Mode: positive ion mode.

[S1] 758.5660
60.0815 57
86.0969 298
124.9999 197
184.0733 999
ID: [M+H]+ of PC 34:2, C42H80NO8P (rule-based lipid annotation). Only the total of carbons and double bonds is known. Retention time: 4.0 min.
Assigned peaks: 60.0815 C3H10N+ | 86.0969 C5H12N+ | 124.9999 C2H6O4P+ | 184.0733 C5H15NO4P+

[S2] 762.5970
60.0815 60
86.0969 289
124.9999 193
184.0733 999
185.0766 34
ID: Lipid: PC 34:0 (C42H84NO8P, [M+H]+). Sum composition; the individual chains are not resolved. Retention time: 3.8 min.
Assigned peaks: 60.0815 C3H10N+ | 86.0969 C5H12N+ | 124.9999 C2H6O4P+ | 184.0733 C5H15NO4P+

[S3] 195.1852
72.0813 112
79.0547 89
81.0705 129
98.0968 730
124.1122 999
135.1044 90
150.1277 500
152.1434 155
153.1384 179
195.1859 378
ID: Composition C12H23N2+; not identified further. Confidence 0.98. Retention time: 3.9 min.
Assigned peaks: 72.0813 C4H10N+ | 79.0547 C6H7+ | 81.0705 C6H9+ | 98.0968 C6H12N+ | 124.1122 C8H14N+ | 150.1277 C10H16N+ | 152.1434 C10H18N+ | 153.1384 C9H17N2+ | 195.1859 C12H23N2+ precursor

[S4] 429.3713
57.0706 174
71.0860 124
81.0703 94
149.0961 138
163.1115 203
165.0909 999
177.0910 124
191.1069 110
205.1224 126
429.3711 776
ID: Composition C29H49O2+; not identified further. Class: Prenol lipids. Confidence 0.99. Retention time: 3.7 min.
Ranked candidates: Cc1c(C)c2c(c(C)c1O)C=CC(C)(CCCC(C)CCCC(C)CCCC(C)C)O2 as [M+H]+: 0.12 | Tocopherylquinone, CC1=C(C)C(=O)C(CCC(C)(O)CCCC(C)CCCC(C)CCCC(C)C)=C(C)C1=O as [M+H-H2O]+: 0.09 | Cc1c(C)c2c(c(C)c1O)CCC(C)(CCCC(C)CCCC(C)CCCC(C)(C)O)O2 as [M+H-H2O]+: 0.04 | 13-hydroxy-alpha-tocopherol, Cc1c(C)c2c(c(C)c1O)CCC(C)(CCCC(C)CCCC(C)CCCC(C)CO)O2 as [M+H-H2O]+: 0.03 | other: 0.72
Assigned peaks: 57.0706 C4H9+ | 71.0860 C5H11+ | 81.0703 C6H9+ | 149.0961 C10H13O+ | 163.1115 C11H15O+ | 165.0909 C10H13O2+ | 177.0910 C11H13O2+ | 191.1069 C12H15O2+ | 205.1224 C13H17O2+ | 429.3711 C29H49O2+ precursor

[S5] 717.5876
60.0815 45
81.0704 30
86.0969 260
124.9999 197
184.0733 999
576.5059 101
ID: [M+H]+ of SM 35:1;O2, C40H81N2O6P (rule-based lipid annotation). Only the total of carbons and double bonds is known. Retention time: 3.8 min.
Assigned peaks: 60.0815 C3H10N+ | 86.0969 C5H12N+ | 124.9999 C2H6O4P+ | 184.0733 C5H15NO4P+

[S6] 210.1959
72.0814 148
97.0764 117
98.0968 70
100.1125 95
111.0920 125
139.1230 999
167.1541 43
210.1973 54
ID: Composition C12H24N3+; not identified further. Confidence 0.98. Retention time: 4.2 min.
Assigned peaks: 72.0814 C4H10N+ | 97.0764 C5H9N2+ | 98.0968 C6H12N+ | 100.1125 C6H14N+ | 111.0920 C6H11N2+ | 139.1230 C8H15N2+ | 167.1541 C10H19N2+ | 210.1973 C12H24N3+ precursor

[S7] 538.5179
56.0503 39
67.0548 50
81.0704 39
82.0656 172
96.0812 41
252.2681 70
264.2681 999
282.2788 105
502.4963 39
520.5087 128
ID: Cer 18:1;O2/16:0, C34H67NO3, [M+H]+; ceramide by its class-specific fragments. Double-bond positions are not determined. Retention time: 4.0 min.
Assigned peaks: 67.0548 C5H7+ | 82.0656 C5H8N+ | 96.0812 C6H10N+ | 252.2681 C17H34N+ | 264.2681 C18H34N+ | 282.2788 C18H36NO+ | 520.5087 C34H66NO2+

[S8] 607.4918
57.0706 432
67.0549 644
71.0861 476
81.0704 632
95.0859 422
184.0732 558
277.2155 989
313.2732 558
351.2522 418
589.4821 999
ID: C37H67O6+ fits the precursor and fragments; [M+H]+ of C37H66O6. Structure not assigned. Retention time: 3.8 min.
Assigned peaks: 57.0706 C4H9+ | 67.0549 C5H7+ | 71.0861 C5H11+ | 81.0704 C6H9+ | 95.0859 C7H11+ | 184.0732 C9H12O4+• | 277.2155 C18H29O2+ | 313.2732 C19H37O3+ | 351.2522 C21H35O4+ | 589.4821 C37H65O5+

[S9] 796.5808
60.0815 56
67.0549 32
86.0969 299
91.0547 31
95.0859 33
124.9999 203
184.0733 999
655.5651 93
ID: Composition C45H83NO8P+; not identified further. Class: Glycerophospholipids. Confidence 0.94. Retention time: 4.0 min.
Assigned peaks: 60.0815 C3H10N+ | 86.0969 C5H12N+ | 124.9999 C2H6O4P+ | 184.0733 C5H15NO4P+ | 655.5651 C43H75O4+

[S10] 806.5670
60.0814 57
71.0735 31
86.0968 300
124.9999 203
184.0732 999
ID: Lipid: PC 38:6 (C46H80NO8P, [M+H]+). Retention time: 3.7 min.
Assigned peaks: 60.0814 C3H10N+ | 86.0968 C5H12N+ | 124.9999 C2H6O4P+ | 184.0732 C5H15NO4P+

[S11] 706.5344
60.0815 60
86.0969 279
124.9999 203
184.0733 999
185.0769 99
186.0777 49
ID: Fragments are those of a phosphatidylcholine. Mass fits PC 30:0, C38H76NO8P, as [M+H]+. Retention time: 3.7 min.
Assigned peaks: 60.0815 C3H10N+ | 86.0969 C5H12N+ | 124.9999 C2H6O4P+ | 184.0733 C5H15NO4P+

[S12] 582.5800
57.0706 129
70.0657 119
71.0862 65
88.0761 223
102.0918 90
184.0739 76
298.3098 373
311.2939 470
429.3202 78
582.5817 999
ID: Composition C37H76NO3+; not identified further. Confidence 0.98. Retention time: 3.9 min.
Assigned peaks: 57.0706 C4H9+ | 71.0862 C5H11+ | 298.3098 C19H40NO+ | 311.2939 C20H39O2+ | 582.5817 C37H76NO3+ precursor

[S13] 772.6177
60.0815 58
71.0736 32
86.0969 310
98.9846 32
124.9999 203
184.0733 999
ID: Level 3: PC O-36:2 | C44H86NO7P | [M+H]+. Retention time: 3.9 min.
Assigned peaks: 60.0815 C3H10N+ | 86.0969 C5H12N+ | 124.9999 C2H6O4P+ | 184.0733 C5H15NO4P+

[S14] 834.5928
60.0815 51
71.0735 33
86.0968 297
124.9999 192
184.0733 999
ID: [M+H]+ of PC 40:6, C48H84NO8P. Confidence 0.98. Retention time: 3.8 min.
Assigned peaks: 60.0815 C3H10N+ | 86.0968 C5H12N+ | 124.9999 C2H6O4P+ | 184.0733 C5H15NO4P+

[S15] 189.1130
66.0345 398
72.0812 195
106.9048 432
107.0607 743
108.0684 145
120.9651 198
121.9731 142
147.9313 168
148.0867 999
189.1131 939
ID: Composition C10H13N4+; not identified further. Confidence 1.00. Retention time: 4.2 min.
Assigned peaks: 66.0345 C4H4N+ | 72.0812 C4H10N+ | 107.0607 C6H7N2+ | 108.0684 C6H8N2+• | 148.0867 C8H10N3+ | 189.1131 C10H13N4+ precursor

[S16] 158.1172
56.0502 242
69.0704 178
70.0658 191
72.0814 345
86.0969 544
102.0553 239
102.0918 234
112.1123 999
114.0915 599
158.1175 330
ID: Likely formula C8H15NO2 ([M+H]+, ion C8H16NO2+). Confidence 0.84. Retention time: 3.9 min.
Ranked candidates for C8H15NO2 [M+H]+: 2-(ethenylamino)-4-methylpentanoic acid, C=CNC(CC(C)C)C(=O)O: 0.12 | 2-methyl-4-(2-methylpropyl)-1,3-oxazolidin-5-one, CC(C)CC1NC(C)OC1=O: 0.04 | other: 0.84
Assigned peaks: 56.0502 C3H6N+ | 69.0704 C5H9+ | 70.0658 C4H8N+ | 72.0814 C4H10N+ | 86.0969 C5H12N+ | 102.0553 C4H8NO2+ | 102.0918 C5H12NO+ | 112.1123 C7H14N+ | 114.0915 C6H12NO+ | 158.1175 C8H16NO2+ precursor

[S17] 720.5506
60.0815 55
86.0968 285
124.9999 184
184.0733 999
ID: Fragments are those of a phosphatidylcholine. Mass fits PC 31:0, C39H78NO8P, as [M+H]+. Retention time: 3.8 min.
Assigned peaks: 60.0815 C3H10N+ | 86.0968 C5H12N+ | 124.9999 C2H6O4P+ | 184.0733 C5H15NO4P+

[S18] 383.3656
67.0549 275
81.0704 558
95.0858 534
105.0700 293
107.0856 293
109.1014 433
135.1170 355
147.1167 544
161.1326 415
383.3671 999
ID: Composition C28H47+; not identified further. Class: Steroids and steroid derivatives. Confidence 1.00. Retention time: 4.0 min.
Ranked candidates: Campesterol, CC(C)C(C)CCC(C)C1CCC2C3CC=C4CC(O)CCC4(C)C3CCC12C as [M+H-H2O]+: 0.26 | 6alpha-hydroxycampestanol, CC(C)C(C)CCC(C)C1CCC2C3CC(O)C4CC(O)CCC4(C)C3CCC12C as [M+H-2H2O]+: 0.04 | other: 0.70
Assigned peaks: 67.0549 C5H7+ | 81.0704 C6H9+ | 95.0858 C7H11+ | 105.0700 C8H9+ | 107.0856 C8H11+ | 109.1014 C8H13+ | 135.1170 C10H15+ | 147.1167 C11H15+ | 161.1326 C12H17+ | 383.3671 C28H47+ precursor

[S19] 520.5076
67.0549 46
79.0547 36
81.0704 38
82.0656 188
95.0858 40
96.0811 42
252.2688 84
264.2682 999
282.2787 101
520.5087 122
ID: ceramide; Cer 18:1;O2/16:0; C34H67NO3; [M+H-H2O]+. Retention time: 4.1 min.
Assigned peaks: 67.0549 C5H7+ | 82.0656 C5H8N+ | 96.0811 C6H10N+ | 252.2688 C17H34N+ | 264.2682 C18H34N+ | 282.2787 C18H36NO+ | 520.5087 C34H66NO2+ precursor

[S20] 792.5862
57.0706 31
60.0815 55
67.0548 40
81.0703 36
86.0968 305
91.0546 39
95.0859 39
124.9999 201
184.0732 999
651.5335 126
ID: ether phosphatidylcholine; PC O-38:6; C46H82NO7P; [M+H]+. Only the total of carbons and double bonds is known. Retention time: 3.8 min.
Assigned peaks: 60.0815 C3H10N+ | 67.0548 C5H7+ | 86.0968 C5H12N+ | 124.9999 C2H6O4P+ | 184.0732 C5H15NO4P+

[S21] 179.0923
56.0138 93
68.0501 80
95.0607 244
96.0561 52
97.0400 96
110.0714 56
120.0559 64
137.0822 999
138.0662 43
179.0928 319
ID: Composition C8H11N4O+; not identified further. Class: Azoles. Confidence 1.00. Retention time: 4.2 min.
Assigned peaks: 56.0138 C2H2NO+ | 68.0501 C4H6N+ | 95.0607 C5H7N2+ | 96.0561 C4H6N3+ | 97.0400 C4H5N2O+ | 110.0714 C5H8N3+ | 120.0559 C6H6N3+ | 137.0822 C6H9N4+ | 138.0662 C6H8N3O+ | 179.0928 C8H11N4O+ precursor

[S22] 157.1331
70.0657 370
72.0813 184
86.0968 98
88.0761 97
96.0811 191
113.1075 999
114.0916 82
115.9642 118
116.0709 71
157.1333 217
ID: Composition C8H17N2O+; not identified further. Confidence 0.99. Retention time: 3.7 min.
Assigned peaks: 70.0657 C4H8N+ | 72.0813 C4H10N+ | 86.0968 C5H12N+ | 88.0761 C4H10NO+ | 96.0811 C6H10N+ | 113.1075 C6H13N2+ | 114.0916 C6H12NO+ | 157.1333 C8H17N2O+ precursor

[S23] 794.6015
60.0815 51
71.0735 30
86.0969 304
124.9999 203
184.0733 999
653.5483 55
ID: Level 3: PC O-38:5 | C46H84NO7P | [M+H]+. Only the total of carbons and double bonds is known. Retention time: 4.0 min.
Assigned peaks: 60.0815 C3H10N+ | 86.0969 C5H12N+ | 124.9999 C2H6O4P+ | 184.0733 C5H15NO4P+

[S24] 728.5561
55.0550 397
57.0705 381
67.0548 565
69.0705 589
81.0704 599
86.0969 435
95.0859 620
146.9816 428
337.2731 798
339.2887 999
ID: Composition C41H79NO7P+; not identified further. Class: Glycerophospholipids. Confidence 1.00. Retention time: 4.1 min.
Assigned peaks: 55.0550 C4H7+ | 57.0705 C4H9+ | 67.0548 C5H7+ | 69.0705 C5H9+ | 81.0704 C6H9+ | 86.0969 C5H12N+ | 95.0859 C7H11+ | 337.2731 C21H37O3+ | 339.2887 C21H39O3+

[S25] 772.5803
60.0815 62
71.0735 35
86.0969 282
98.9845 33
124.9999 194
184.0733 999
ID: Composition C43H83NO8P+; not identified further. Class: Glycerophospholipids. Confidence 0.99. Retention time: 3.9 min.
Assigned peaks: 60.0815 C3H10N+ | 86.0969 C5H12N+ | 124.9999 C2H6O4P+ | 184.0733 C5H15NO4P+

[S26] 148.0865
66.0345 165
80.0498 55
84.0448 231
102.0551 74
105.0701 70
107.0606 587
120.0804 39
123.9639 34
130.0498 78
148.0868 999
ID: Composition C8H10N3+; not identified further. Confidence 1.00. Retention time: 4.2 min.
Assigned peaks: 66.0345 C4H4N+ | 80.0498 C5H6N+ | 107.0606 C6H7N2+ | 148.0868 C8H10N3+ precursor

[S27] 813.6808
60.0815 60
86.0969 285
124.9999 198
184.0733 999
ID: SM 42:2;O2, C47H93N2O6P, [M+H]+; sphingomyelin by its class-specific fragments. Retention time: 4.1 min.
Assigned peaks: 60.0815 C3H10N+ | 86.0969 C5H12N+ | 124.9999 C2H6O4P+ | 184.0733 C5H15NO4P+

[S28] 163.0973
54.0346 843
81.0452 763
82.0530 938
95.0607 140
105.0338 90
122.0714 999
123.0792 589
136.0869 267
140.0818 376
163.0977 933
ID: Composition C8H11N4+; not identified further. Confidence 1.00. Retention time: 3.9 min.
Assigned peaks: 54.0346 C3H4N+ | 81.0452 C4H5N2+ | 95.0607 C5H7N2+ | 122.0714 C6H8N3+ | 123.0792 C6H9N3+• | 136.0869 C7H10N3+ | 163.0977 C8H11N4+ precursor

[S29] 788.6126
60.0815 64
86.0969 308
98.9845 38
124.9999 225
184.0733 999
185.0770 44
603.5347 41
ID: Fragments are those of a phosphatidylcholine. Mass fits PC 36:1, C44H86NO8P, as [M+H]+. Only the total of carbons and double bonds is known. Retention time: 3.8 min.
Assigned peaks: 60.0815 C3H10N+ | 86.0969 C5H12N+ | 124.9999 C2H6O4P+ | 184.0733 C5H15NO4P+ | 603.5347 C39H71O4+

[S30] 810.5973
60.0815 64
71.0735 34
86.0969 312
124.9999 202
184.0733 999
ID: Fragments are those of a phosphatidylcholine. Mass fits PC 38:4, C46H84NO8P, as [M+H]+. Sum composition; the individual chains are not resolved. Retention time: 4.2 min.
Assigned peaks: 60.0815 C3H10N+ | 86.0969 C5H12N+ | 124.9999 C2H6O4P+ | 184.0733 C5H15NO4P+

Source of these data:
Source: Golden Syrian hamster
Instrument: Q Exactive Plus
Treatment: no antibiotics
Health: uninfected
Material: spleen
Method: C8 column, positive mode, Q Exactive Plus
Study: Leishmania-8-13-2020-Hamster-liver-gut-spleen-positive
